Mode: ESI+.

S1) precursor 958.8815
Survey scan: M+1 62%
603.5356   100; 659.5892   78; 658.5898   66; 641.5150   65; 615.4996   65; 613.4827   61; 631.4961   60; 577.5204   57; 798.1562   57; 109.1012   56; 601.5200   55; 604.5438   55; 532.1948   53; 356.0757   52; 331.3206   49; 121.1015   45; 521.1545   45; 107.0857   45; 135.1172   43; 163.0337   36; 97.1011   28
Ion formula probably C61H116NO6+. Retention 799 s. Energy setting: 35.
Fragment ions: 97.1011 C7H13+ | 107.0857 C8H11+ | 109.1012 C8H13+ | 331.3206 C20H43O3+ | 577.5204 C37H69O4+ | 601.5200 C39H69O4+ | 603.5356 C39H71O4+ | 604.5438 C39H72O4+• | 658.5898 C43H78O4+•

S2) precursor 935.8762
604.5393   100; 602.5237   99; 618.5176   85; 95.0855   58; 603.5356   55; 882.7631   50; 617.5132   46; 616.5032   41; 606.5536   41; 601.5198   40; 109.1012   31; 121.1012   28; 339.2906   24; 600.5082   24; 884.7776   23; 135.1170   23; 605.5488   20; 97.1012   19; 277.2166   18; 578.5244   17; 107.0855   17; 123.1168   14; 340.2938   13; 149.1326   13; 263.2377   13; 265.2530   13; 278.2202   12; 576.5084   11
The ion is C58H115N2O6+. Another ion of the same compound would help confirm this. (p = 0.94). Retention 804 s. Energy setting: 35.
Fragment ions: 95.0855 C7H11+ | 97.1012 C7H13+ | 107.0855 C8H11+ | 109.1012 C8H13+ | 123.1168 C9H15+ | 149.1326 C11H17+ | 263.2377 C18H31O+ | 265.2530 C18H33O+ | 277.2166 C18H29O2+ | 339.2906 C21H39O3+

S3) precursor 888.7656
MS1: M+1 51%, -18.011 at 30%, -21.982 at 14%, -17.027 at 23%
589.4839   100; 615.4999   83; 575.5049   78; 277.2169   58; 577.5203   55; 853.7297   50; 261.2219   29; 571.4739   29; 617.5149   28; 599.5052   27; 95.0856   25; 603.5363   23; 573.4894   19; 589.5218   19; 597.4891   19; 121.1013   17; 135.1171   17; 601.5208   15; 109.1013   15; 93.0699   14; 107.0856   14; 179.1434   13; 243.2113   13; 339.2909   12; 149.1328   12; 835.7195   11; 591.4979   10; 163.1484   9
The ion is C55H102NO7+. (p = 1.00). Retention 807 s. Energy setting: 35.
Fragment ions: 93.0699 C7H9+ | 95.0856 C7H11+ | 107.0856 C8H11+ | 109.1013 C8H13+ | 149.1328 C11H17+ | 163.1484 C12H19+ | 179.1434 C12H19O+ | 243.2113 C18H27+ | 261.2219 C18H29O+ | 277.2169 C18H29O2+ | 339.2909 C21H39O3+ | 571.4739 C37H63O4+ | 573.4894 C37H65O4+ | 575.5049 C37H67O4+ | 577.5203 C37H69O4+ | 589.4839 C37H65O5+ | 589.5218 C38H69O4+ | 591.4979 C37H67O5+ | 599.5052 C39H67O4+ | 601.5208 C39H69O4+ | 603.5363 C39H71O4+ | 615.4999 C39H67O5+ | 617.5149 C39H69O5+ | 835.7195 C55H95O5+ | 853.7297 C55H97O6+

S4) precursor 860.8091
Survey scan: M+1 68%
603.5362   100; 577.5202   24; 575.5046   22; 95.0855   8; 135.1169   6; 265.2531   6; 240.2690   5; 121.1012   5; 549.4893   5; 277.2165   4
Likely formula C55H102O5 ([M+NH4]+, ion C55H106NO5+). Class: Glycerolipids. (p = 0.96). Retention 810 s. Energy setting: 35.
Fragment ions: 95.0855 C7H11+ | 240.2690 C16H34N+ | 265.2531 C18H33O+ | 277.2165 C18H29O2+ | 549.4893 C35H65O4+ | 575.5046 C37H67O4+ | 577.5202 C37H69O4+ | 603.5362 C39H71O4+

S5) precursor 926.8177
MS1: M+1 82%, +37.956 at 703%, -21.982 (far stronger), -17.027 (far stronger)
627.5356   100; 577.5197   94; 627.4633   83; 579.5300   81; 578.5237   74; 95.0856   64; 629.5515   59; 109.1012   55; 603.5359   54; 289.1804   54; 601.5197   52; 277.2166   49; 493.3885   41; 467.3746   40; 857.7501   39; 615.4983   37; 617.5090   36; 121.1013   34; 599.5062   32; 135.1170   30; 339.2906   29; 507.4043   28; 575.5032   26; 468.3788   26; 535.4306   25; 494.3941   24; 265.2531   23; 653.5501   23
The ion is C57H109NNaO6+. Another ion of the same compound would help confirm this. (p = 0.96). Retention 811 s. Energy setting: 35.
Fragment ions: 95.0856 C7H11+ | 109.1012 C8H13+ | 265.2531 C18H33O+ | 277.2166 C18H29O2+ | 289.1804 C18H25O3+ | 339.2906 C21H39O3+ | 467.3746 C28H51O5+ | 603.5359 C39H71O4+ | 615.4983 C37H68NaO5+ | 627.5356 C39H72NaO4+ | 629.5515 C41H73O4+ | 653.5501 C41H74NaO4+

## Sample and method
Organism or sample type: Homo sapiens
Instrument: Obitrap ID-X Tribrid
Method: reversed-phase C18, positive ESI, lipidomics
Material: tibial bone
Clinical group: deceased body donor
Time: 2-10 days (fresh, pre-placement)
Decomposition stage: Fresh
Dataset: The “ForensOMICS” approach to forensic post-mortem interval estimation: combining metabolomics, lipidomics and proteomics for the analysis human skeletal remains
